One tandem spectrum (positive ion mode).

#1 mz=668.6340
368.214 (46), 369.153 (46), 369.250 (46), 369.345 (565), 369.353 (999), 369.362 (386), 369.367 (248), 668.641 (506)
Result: Ion formula C45H82NO2+; adduct and structure open. Likely class: Steroids and steroid derivatives. Confidence 0.92. Eluted at 15.8 min.
Peak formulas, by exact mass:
369.353 C27H45+
668.641 C45H82NO2+ precursor

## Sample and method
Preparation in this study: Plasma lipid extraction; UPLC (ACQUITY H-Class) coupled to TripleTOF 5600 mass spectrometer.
Run details: run type: pooled QC
Project: Comparable plasma lipid changes in patients with high-grade cervical intraepithelial neoplasia and patients with cervical cancer
